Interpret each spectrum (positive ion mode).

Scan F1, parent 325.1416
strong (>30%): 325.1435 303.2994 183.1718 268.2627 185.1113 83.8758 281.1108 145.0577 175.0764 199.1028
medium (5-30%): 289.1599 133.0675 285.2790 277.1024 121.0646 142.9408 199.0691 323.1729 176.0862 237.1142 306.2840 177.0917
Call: Unknown. RT = 5.5 min

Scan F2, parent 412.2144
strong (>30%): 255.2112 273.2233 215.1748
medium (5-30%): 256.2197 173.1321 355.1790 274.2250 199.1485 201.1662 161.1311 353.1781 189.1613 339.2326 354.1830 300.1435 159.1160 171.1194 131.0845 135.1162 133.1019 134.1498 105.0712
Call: Composition C21H34NO5S+; not identified further. This ion alone may not settle the call. RT = 4.3 min.
Annotated peaks: 353.1781 C19H29O4S+ (loss of C2H5NO); 300.1435 C18H22NOS+; 255.2112 C19H27+; 201.1662 C12H25S+; 199.1485 C15H19+; 173.1321 C13H17+; 171.1194 C10H19S+; 161.1311 C12H17+; 159.1160 C12H15+; 135.1162 C10H15+; 133.1019 C10H13+; 131.0845 C10H11+; 105.0712 C8H9+

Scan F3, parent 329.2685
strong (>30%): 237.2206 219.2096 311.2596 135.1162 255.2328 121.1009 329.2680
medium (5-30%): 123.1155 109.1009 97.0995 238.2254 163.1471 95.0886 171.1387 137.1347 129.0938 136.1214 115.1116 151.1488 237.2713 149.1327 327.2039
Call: Composition C19H37O4+; not identified further. RT = 6.9 min.
Annotated peaks: 329.2680 C19H37O4+ precursor; 311.2596 C19H35O3+ (loss of H2O); 255.2328 C16H31O2+ (loss of C3H6O2); 237.2206 C16H29O+ (loss of C3H8O3); 219.2096 C16H27+; 171.1387 C10H19O2+; 163.1471 C12H19+; 151.1488 C11H19+; 149.1327 C11H17+; 135.1162 C10H15+; 123.1155 C9H15+; 121.1009 C9H13+; 115.1116 C7H15O+; 109.1009 C8H13+

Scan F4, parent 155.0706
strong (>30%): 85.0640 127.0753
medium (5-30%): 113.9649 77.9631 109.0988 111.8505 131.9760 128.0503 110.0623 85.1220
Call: Composition C8H11O3+; not identified further. RT = 2.7 min.
Annotated peaks: 127.0753 C7H11O2+ (loss of CO); 85.0640 C5H9O+ (loss of C3H2O2)

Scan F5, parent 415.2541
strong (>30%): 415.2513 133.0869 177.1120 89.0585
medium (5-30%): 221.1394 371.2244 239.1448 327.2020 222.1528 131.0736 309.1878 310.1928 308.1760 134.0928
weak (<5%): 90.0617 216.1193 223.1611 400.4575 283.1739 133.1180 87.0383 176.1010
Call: [M+H]+ of C18H38O10. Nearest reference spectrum Nonaethylene glycol, O(CCOCCO)CCOCCOCCOCCOCCOCCOCCO; the fit is partial, so an isomer is as likely. RT = 2.6 min.
Annotated peaks: 415.2513 C18H39O10+ precursor; 371.2244 C16H35O9+ (loss of C2H4O); 327.2020 C14H31O8+ (loss of C4H8O2); 309.1878 C14H29O7+; 283.1739 C12H27O7+; 221.1394 C10H21O5+; 177.1120 C8H17O4+; 133.0869 C6H13O3+; 89.0585 C4H9O2+

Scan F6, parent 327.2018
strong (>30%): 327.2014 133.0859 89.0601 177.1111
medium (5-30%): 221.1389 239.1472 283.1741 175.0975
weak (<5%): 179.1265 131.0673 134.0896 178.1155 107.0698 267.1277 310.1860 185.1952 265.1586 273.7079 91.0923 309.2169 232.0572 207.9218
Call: [M+H]+ of C14H30O8: heptaethylene glycol, OCCOCCOCCOCCOCCOCCOCCO. Class: Organooxygen compounds. RT = 2.4 min.
Ranked candidates for C14H30O8 [M+H]+: heptaethylene glycol, OCCOCCOCCOCCOCCOCCOCCO, p=0.92; not listed, p=0.08
Annotated peaks: 327.2014 C14H31O8+ precursor; 283.1741 C12H27O7+ (loss of C2H4O); 239.1472 C10H23O6+ (*OCCOCCOCCOCCOCCO); 221.1389 C10H21O5+ (*CCOCCOCCOCCOCCO); 179.1265 C8H19O4+ (*CCOCCOCCOCCO); 177.1111 C8H17O4+ (*CCOCCOCCOCCO); 175.0975 C8H15O4+; 133.0859 C6H13O3+ (*CCOCCOCCO); 107.0698 C4H11O3+ (*OCCOCCO); 89.0601 C4H9O2+ (*CCOCCO)

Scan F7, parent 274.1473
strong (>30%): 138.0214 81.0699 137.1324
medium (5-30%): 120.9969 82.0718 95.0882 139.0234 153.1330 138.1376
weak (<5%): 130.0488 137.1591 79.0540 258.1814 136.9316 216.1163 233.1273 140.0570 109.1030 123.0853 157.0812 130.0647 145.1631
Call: Likely formula C13H23NO3S ([M+H]+, ion C13H24NO3S+). Class: Prenol lipids. RT = 3.4 min.
Ranked candidates for C13H23NO3S [M+H]+: CC1(C)C2CCC1(C)C(NC(=O)CS(C)(=O)=O)C2 (in silico), p=0.14; not listed, p=0.86
Annotated peaks: 138.0214 C3H8NO3S+; 137.1324 C10H17+; 130.0488 C5H8NO3+; 81.0699 C6H9+; 79.0540 C6H7+

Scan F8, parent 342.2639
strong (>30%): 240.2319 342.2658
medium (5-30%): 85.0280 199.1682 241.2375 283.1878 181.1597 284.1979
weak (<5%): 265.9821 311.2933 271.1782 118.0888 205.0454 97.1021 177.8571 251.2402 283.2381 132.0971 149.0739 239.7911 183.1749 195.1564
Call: Composition C19H36NO4+; not identified further. Class: Fatty Acyls. RT = 4.9 min.
Annotated peaks: 342.2658 C19H36NO4+ precursor; 283.1878 C16H27O4+ (loss of C3H9N); 240.2319 C15H30NO+; 199.1682 C12H23O2+; 181.1597 C12H21O+; 85.0280 C4H5O2+

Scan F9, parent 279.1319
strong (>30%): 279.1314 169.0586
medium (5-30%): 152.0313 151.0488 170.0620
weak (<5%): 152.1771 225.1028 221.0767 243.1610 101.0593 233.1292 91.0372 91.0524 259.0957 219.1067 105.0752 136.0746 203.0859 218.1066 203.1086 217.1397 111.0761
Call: Likely formula C12H20N2O4 ([M+Na]+, ion C12H20N2NaO4+). Class: Carboxylic acids and derivatives. This ion alone may not settle the call. RT = 2.9 min.
Annotated peaks: 279.1314 C12H20N2NaO4+ precursor; 221.0767 C10H14NaO4+ (loss of C2H6N2); 169.0586 C5H10N2NaO3+; 152.0313 C5H7NNaO3+; 101.0593 C5H9O2+

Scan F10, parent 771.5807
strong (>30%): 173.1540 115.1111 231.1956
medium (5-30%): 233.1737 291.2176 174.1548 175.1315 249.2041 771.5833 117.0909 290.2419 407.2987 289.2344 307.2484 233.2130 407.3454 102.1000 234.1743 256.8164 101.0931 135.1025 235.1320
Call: Likely formula C40H82O13 ([M+H]+, ion C40H83O13+). Class: Organooxygen compounds. RT = 7.6 min.
Ranked candidates for C40H82O13 [M+H]+: CCCCOC(C)COC(C)COC(C)COC(C)COC(C)COC(C)COC(C)COC(C)COC(C)COC(C)COC(C)COC(C)CO, p=0.13; CCCCOCC(C)OCC(C)OCC(C)OCC(C)OCC(C)OCC(C)OCC(C)OCC(C)OCC(C)OCC(C)OCC(C)OCC(C)O, p=0.13; not listed, p=0.74
Annotated peaks: 771.5833 C40H83O13+ precursor; 407.2987 C21H43O7+; 307.2484 C16H35O5+; 291.2176 C15H31O5+; 289.2344 C16H33O4+; 249.2041 C13H29O4+; 235.1320 C14H19O3+; 233.2130 C13H29O3+; 233.1737 C12H25O4+; 231.1956 C13H27O3+; 175.1315 C9H19O3+; 173.1540 C10H21O2+; 135.1025 C6H15O3+; 117.0909 C6H13O2+; 115.1111 C7H15O+

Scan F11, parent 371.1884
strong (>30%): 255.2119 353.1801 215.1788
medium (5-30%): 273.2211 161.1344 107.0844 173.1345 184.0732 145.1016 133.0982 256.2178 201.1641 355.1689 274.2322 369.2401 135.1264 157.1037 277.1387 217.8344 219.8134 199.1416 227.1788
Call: Composition C19H31O5S+; not identified further. RT = 4.4 min.
Annotated peaks: 353.1801 C19H29O4S+ (loss of H2O); 273.2211 C19H29O+ (loss of H2O4S); 255.2119 C16H31S+; 227.1788 C17H23+; 215.1788 C16H23+; 201.1641 C15H21+; 173.1345 C10H21S+; 161.1344 C9H21S+; 157.1037 C9H17S+; 145.1016 C11H13+; 107.0844 C8H11+

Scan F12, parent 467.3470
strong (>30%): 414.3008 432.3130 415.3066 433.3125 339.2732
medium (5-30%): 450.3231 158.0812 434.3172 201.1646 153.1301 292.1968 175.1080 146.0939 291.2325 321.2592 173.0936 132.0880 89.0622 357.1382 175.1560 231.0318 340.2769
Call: Glycoursodeoxycholic acid, CC(CCC(=O)NCC(=O)O)C1CCC2C3C(O)CC4CC(O)CCC4(C)C3CCC12C or a close isomer (C26H43NO5, [M+NH4]+). Class: Steroids and steroid derivatives. RT = 4.9 min.
Ranked candidates for C26H43NO5 [M+NH4]+: Glycoursodeoxycholic acid, CC(CCC(=O)NCC(=O)O)C1CCC2C3C(O)CC4CC(O)CCC4(C)C3CCC12C, p=0.45; glycodeoxycholic acid, CC(CCC(=O)NCC(=O)O)C1CCC2C3CCC4CC(O)CCC4(C)C3CC(O)C12C, p=0.14; Glycohyodeoxycholic acid, CC(CCC(=O)NCC(=O)O)C1CCC2C3CC(O)C4CC(O)CCC4(C)C3CCC12C, p=0.10; not listed, p=0.31
Annotated peaks: 450.3231 C26H44NO5+ (loss of NH3); 432.3130 C26H42NO4+ (loss of H2O + NH3); 414.3008 C26H40NO3+ (loss of 2 H2O + NH3); 321.2592 C24H33+; 291.2325 C19H31O2+; 201.1646 C15H21+; 175.1080 C7H15N2O3+; 158.0812 C7H12NO3+

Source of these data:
Species: Homo sapiens
Mass spectrometer: maXis
Study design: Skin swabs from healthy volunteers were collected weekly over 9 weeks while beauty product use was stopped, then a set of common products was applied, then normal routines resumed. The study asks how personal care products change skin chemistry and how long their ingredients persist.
This injection: method: C18 positive ESI, maXis Q-TOF; clinical group: healthy; time: week 6; material: skin swab, Armpit; treatment: common beauty products applied
Title: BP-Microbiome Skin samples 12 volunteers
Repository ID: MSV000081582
